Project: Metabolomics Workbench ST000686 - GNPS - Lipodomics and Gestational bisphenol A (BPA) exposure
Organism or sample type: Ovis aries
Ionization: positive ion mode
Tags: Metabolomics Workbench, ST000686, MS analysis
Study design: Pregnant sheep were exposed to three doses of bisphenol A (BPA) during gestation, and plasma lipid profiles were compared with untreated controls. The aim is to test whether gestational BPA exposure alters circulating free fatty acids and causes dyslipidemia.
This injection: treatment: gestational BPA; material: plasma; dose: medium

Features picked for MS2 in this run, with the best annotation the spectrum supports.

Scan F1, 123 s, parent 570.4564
89.0602 (Intensität 70) = C4H9O2+
133.0855 (Intensität 163) = C6H13O3+
177.1114 (Intensität 86) = C8H17O4+
221.1382 (Intensität 24) = C10H21O5+
265.1633 (Intensität 13)
283.1739 (Intensität 18)
327.2006 (Intensität 28) = C14H31O8+
371.2270 (Intensität 519) = C16H35O9+
511.2790 (Intensität 13)
540.3176 (Intensität 10)
553.4295 (Intensität 92) = C29H61O9+
570.4567 (Intensität 1000) = C29H64NO9+ precursor
-> Ion C29H64NO9+, likely [M+NH4]+ of C29H60O9; structure open. Likely class: Organooxygen compounds.
Chance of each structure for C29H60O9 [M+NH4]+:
  CCCCCCCCCCCC(C)OCCOCCOCCOCCOCCOCCOCCOCCO 23%
  CCCCCCCCCCCCCOCCOCCOCCOCCOCCOCCOCCOCCO 6%
  CCCCCCC(CCCCCC)OCCOCCOCCOCCOCCOCCOCCOCCO (in silico) 3%
  not listed 68%

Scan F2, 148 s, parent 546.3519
86.0974 (Intensität 35)
104.1075 (Intensität 179) = C5H14NO+
146.9815 (Intensität 111) = C2H5NaO4P+
341.3050 (Intensität 166) = C21H41O3+
443.2522 (Intensität 39) = C21H41NaO6P+
487.2779 (Intensität 1000) = C23H45NaO7P+
544.5977 (Intensität 34)
546.3516 (Intensität 641) = C26H54NNaO7P+ precursor
-> Lipid LPC 18:0 (C26H54NO7P, [M+Na]+), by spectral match. (lysophosphatidylcholine)

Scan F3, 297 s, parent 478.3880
88.0760 (Intensität 417) = C4H10NO+
88.1125 (Intensität 1000) = C5H14N+
149.0231 (Intensität 23)
279.2168 (Intensität 61)
293.2365 (Intensität 33)
400.8337 (Intensität 26)
404.3536 (Intensität 27)
418.1661 (Intensität 20)
478.3876 (Intensität 297) = C29H52NO4+ precursor
-> Best ion formula, uncertain: C29H52NO4+.

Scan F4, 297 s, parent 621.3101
117.0098 (Intensität 10)
215.1424 (Intensität 8) = C15H19O+
223.0509 (Intensität 23) = C11H12O3P+
271.2049 (Intensität 18) = C19H27O+
279.1137 (Intensität 25) = C15H20O3P+
321.0282 (Intensität 16)
335.1756 (Intensität 27) = C19H28O3P+
363.1705 (Intensität 7)
377.0903 (Intensität 24) = C15H23O7P2+
397.0598 (Intensität 9) = C17H19O7P2+
433.1526 (Intensität 14) = C19H31O7P2+
453.1218 (Intensität 40) = C21H27O7P2+
479.1725 (Intensität 8) = C24H33O6P2+
509.1846 (Intensität 138) = C25H35O7P2+
535.2357 (Intensität 17) = C28H41O6P2+
565.2468 (Intensität 150) = C29H43O7P2+
591.2991 (Intensität 12) = C32H49O6P2+
619.3173 (Intensität 7)
621.3094 (Intensität 1000) = C33H51O7P2+ precursor
-> Ion C33H51O7P2+, likely [M+H]+ of C33H50O7P2; structure open. Likely class: Benzene and substituted derivatives.
Chance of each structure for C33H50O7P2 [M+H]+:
  CC(C)(C)c1ccc(OP2OCC3(CO2)COP(=O)(Oc2ccc(C(C)(C)C)cc2C(C)(C)C)OC3)c(C(C)(C)C)c1 30%
  CC(C)(C)c1ccc(OP2(=O)OCC3(CO2)COP(=O)(c2ccc(C(C)(C)C)cc2C(C)(C)C)OC3)c(C(C)(C)C)c1 (in silico) 4%
  not listed 66%

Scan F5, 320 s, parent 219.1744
54.9879 (Intensität 15)
91.0541 (Intensität 14) = C7H7+
98.9745 (Intensität 210)
105.0683 (Intensität 14)
116.9845 (Intensität 14)
119.0845 (Intensität 51) = C9H11+
121.0998 (Intensität 42) = C9H13+
133.0997 (Intensität 45) = C10H13+
145.1001 (Intensität 25) = C11H13+
147.1153 (Intensität 13) = C11H15+
158.9952 (Intensität 23)
159.0313 (Intensität 82)
161.0960 (Intensität 14) = C11H13O+
161.1312 (Intensität 32) = C12H17+
170.1068 (Intensität 12)
173.0930 (Intensität 14)
175.1478 (Intensität 17) = C13H19+
177.0412 (Intensität 18)
187.1106 (Intensität 17)
188.1169 (Intensität 12)
203.1414 (Intensität 290) = C14H19O+
219.1727 (Intensität 1000) = C15H23O+ precursor
-> Composition C15H23O+; not identified further.
Chance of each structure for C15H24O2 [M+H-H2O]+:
  3,5-Di-tert-butyl-4-hydroxybenzyl alcohol, CC(C)(C)c1cc(CO)cc(C(C)(C)C)c1O 30%
  not listed 70%

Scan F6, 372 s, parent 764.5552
184.0721 (Intensität 225) = C5H15NO4P+
327.2883 (Intensität 6)
556.5035 (Intensität 18)
579.5302 (Intensität 147) = C37H71O4+
623.4987 (Intensität 21)
680.4951 (Intensität 11) = C39H71NO6P+
762.0939 (Intensität 7)
764.5541 (Intensität 1000) = C44H79NO7P+ precursor
-> Level 3: PC O-36:6 | C44H78NO7P | [M+H]+. Sum composition; the individual chains are not resolved.

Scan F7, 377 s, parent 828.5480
146.9814 (Intensität 6)
623.5006 (Intensität 14)
645.4814 (Intensität 165)
769.4724 (Intensität 196) = C43H71NaO8P+
828.5483 (Intensität 1000) = C46H80NNaO8P+ precursor
-> Ion C46H80NNaO8P+, likely [M+Na]+ of C46H80NO8P; structure open. Likely class: Glycerophospholipids.

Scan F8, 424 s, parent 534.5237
252.2676 (Intensität 100) = C17H34N+
264.2682 (Intensität 1000) = C18H34N+
270.2784 (Intensität 22)
282.2788 (Intensität 149) = C18H36NO+
504.5117 (Intensität 28)
516.5120 (Intensität 109) = C35H66NO+
534.5235 (Intensität 879) = C35H68NO2+ precursor
-> Composition C35H68NO2+; not identified further. Likely class: Sphingolipids.

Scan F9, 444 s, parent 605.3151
159.0805 (Intensität 13) = C11H11O+
193.0411 (Intensität 10)
205.0411 (Intensität 9)
213.1637 (Intensität 18) = C16H21+
215.1425 (Intensität 46) = C15H19O+
223.0517 (Intensität 71) = C11H12O3P+
225.0676 (Intensität 9)
241.0610 (Intensität 19)
243.1741 (Intensität 16) = C17H23O+
271.2053 (Intensität 96) = C19H27O+
279.1143 (Intensität 236)
297.1247 (Intensität 32)
305.0343 (Intensität 9)
335.1768 (Intensität 181) = C19H28O3P+
343.0852 (Intensität 25)
361.0966 (Intensität 13)
399.1485 (Intensität 9)
437.1290 (Intensität 13)
493.1884 (Intensität 29)
549.2513 (Intensität 47)
603.3718 (Intensität 9)
605.3143 (Intensität 1000) = C33H51O6P2+ precursor
-> Tentative: Bis (2,4-di-tert-butylphenyl) pentaerythritol diphosphite (C33H50O6P2, [M+H]+), c1c(C(C)(C)C)ccc(OP2OCC3(COP(Oc4ccc(C(C)(C)C)cc4C(C)(C)C)OC3)CO2)c1C(C)(C)C, or a close isomer.

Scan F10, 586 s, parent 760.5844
184.0720 (Intensität 258) = C5H15NO4P+
185.0756 (Intensität 11)
742.7003 (Intensität 5)
742.7405 (Intensität 10)
742.7683 (Intensität 5)
743.6222 (Intensität 7)
760.5814 (Intensität 1000) = C42H83NO8P+ precursor
-> Lipid: PC 34:1 (C42H82NO8P, [M+H]+). Sum composition; the individual chains are not resolved.

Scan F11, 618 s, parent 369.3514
81.0707 (Intensität 36)
95.0858 (Intensität 48) = C7H11+
109.1010 (Intensität 47) = C8H13+
119.0853 (Intensität 51) = C9H11+
121.1006 (Intensität 40) = C9H13+
123.1166 (Intensität 33) = C9H15+
133.1006 (Intensität 58) = C10H13+
135.1160 (Intensität 99) = C10H15+
147.1163 (Intensität 197) = C11H15+
149.1319 (Intensität 67) = C11H17+
161.1317 (Intensität 174) = C12H17+
175.1473 (Intensität 76) = C13H19+
189.1622 (Intensität 43) = C14H21+
201.1628 (Intensität 34) = C15H21+
203.1786 (Intensität 41) = C15H23+
215.1785 (Intensität 54) = C16H23+
233.2253 (Intensität 37) = C17H29+
243.2099 (Intensität 62) = C18H27+
257.2259 (Intensität 40) = C19H29+
259.2409 (Intensität 49) = C19H31+
287.2718 (Intensität 46) = C21H35+
369.3509 (Intensität 1000) = C27H45+ precursor
-> Composition C27H45+; not identified further. Likely class: Steroids and steroid derivatives.

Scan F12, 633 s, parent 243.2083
67.0565 (Intensität 36)
79.0550 (Intensität 45)
81.0697 (Intensität 55) = C6H9+
91.0545 (Intensität 30) = C7H7+
93.0699 (Intensität 59) = C7H9+
95.0865 (Intensität 90)
105.0700 (Intensität 48) = C8H9+
107.0841 (Intensität 35)
109.1018 (Intensität 36)
119.0849 (Intensität 41) = C9H11+
121.1014 (Intensität 31) = C9H13+
133.1008 (Intensität 90) = C10H13+
135.1158 (Intensität 104) = C10H15+
145.0995 (Intensität 36)
147.1160 (Intensität 169) = C11H15+
149.1310 (Intensität 49) = C11H17+
159.1166 (Intensität 42) = C12H15+
161.1312 (Intensität 142) = C12H17+
173.1322 (Intensität 36) = C13H17+
187.1460 (Intensität 72)
201.1622 (Intensität 52) = C15H21+
243.2103 (Intensität 1000) = C18H27+ precursor
-> Composition C18H27+; not identified further.

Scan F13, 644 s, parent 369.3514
81.0713 (Intensität 187)
95.0865 (Intensität 229)
109.1017 (Intensität 261) = C8H13+
119.0857 (Intensität 266) = C9H11+
121.1015 (Intensität 241) = C9H13+
123.1169 (Intensität 214) = C9H15+
133.1013 (Intensität 325) = C10H13+
135.1169 (Intensität 622) = C10H15+
147.1165 (Intensität 971) = C11H15+
149.1326 (Intensität 395) = C11H17+
161.1320 (Intensität 979) = C12H17+
175.1478 (Intensität 451) = C13H19+
189.1633 (Intensität 243) = C14H21+
201.1632 (Intensität 200) = C15H21+
203.1789 (Intensität 229) = C15H23+
215.1790 (Intensität 346) = C16H23+
233.2260 (Intensität 211) = C17H29+
243.2104 (Intensität 316) = C18H27+
257.2261 (Intensität 229) = C19H29+
259.2417 (Intensität 293) = C19H31+
287.2731 (Intensität 232) = C21H35+
369.3505 (Intensität 1000) = C27H45+ precursor
-> Composition C27H45+; not identified further. Likely class: Steroids and steroid derivatives.
